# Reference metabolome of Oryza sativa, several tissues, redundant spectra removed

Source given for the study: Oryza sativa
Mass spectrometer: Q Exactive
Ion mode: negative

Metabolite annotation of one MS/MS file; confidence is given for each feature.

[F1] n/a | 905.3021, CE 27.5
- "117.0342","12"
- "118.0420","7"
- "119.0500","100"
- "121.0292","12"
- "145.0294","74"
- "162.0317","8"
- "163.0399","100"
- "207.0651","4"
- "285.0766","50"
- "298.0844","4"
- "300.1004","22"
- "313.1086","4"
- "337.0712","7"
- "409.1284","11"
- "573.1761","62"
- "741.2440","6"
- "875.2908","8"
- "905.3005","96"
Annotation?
No annotation.

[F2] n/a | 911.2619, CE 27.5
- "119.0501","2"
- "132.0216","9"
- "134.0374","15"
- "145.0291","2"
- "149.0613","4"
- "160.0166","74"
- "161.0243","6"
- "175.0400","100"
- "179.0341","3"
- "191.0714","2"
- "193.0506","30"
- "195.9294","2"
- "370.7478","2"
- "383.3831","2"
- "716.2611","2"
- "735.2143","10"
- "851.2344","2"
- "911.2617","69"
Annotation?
Ion C44H47O21-, likely [M-H]- of C44H48O21; structure open.
Annotated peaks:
- 911.2617 = C44H47O21- (precursor)
- 735.2143 = C34H39O18- (C10H8O3 lost)
- 193.0506 = C10H9O4-
- 175.0400 = C10H7O3-
- 161.0243 = C9H5O3-
- 134.0374 = C8H6O2-•

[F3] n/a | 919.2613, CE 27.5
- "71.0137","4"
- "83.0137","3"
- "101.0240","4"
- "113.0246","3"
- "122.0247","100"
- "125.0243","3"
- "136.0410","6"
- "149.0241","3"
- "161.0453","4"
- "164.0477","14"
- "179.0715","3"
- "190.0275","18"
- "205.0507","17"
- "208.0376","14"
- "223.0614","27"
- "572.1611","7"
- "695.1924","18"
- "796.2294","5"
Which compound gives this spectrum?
Unassigned.

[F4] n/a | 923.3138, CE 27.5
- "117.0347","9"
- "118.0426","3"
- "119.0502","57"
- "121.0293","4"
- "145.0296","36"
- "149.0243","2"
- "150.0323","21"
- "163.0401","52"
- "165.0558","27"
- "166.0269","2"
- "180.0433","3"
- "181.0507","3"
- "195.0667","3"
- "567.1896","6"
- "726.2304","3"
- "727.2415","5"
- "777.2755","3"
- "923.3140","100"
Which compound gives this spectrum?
Ion C50H51O17-, likely [M-H]- of C50H52O17; structure open.
Annotated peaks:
- 923.3140 = C50H51O17- (precursor)
- 777.2755 = C41H45O15- (C9H6O2 lost)
- 727.2415 = C40H39O13- (C10H12O4 lost)
- 567.1896 = C30H31O11-
- 195.0667 = C10H11O4-
- 181.0507 = C9H9O4-
- 165.0558 = C9H9O3-
- 163.0401 = C9H7O3-
- 150.0323 = C8H6O3-•
- 145.0296 = C9H5O2-
- 121.0293 = C7H5O2-
- 119.0502 = C8H7O-
- 117.0347 = C8H5O-
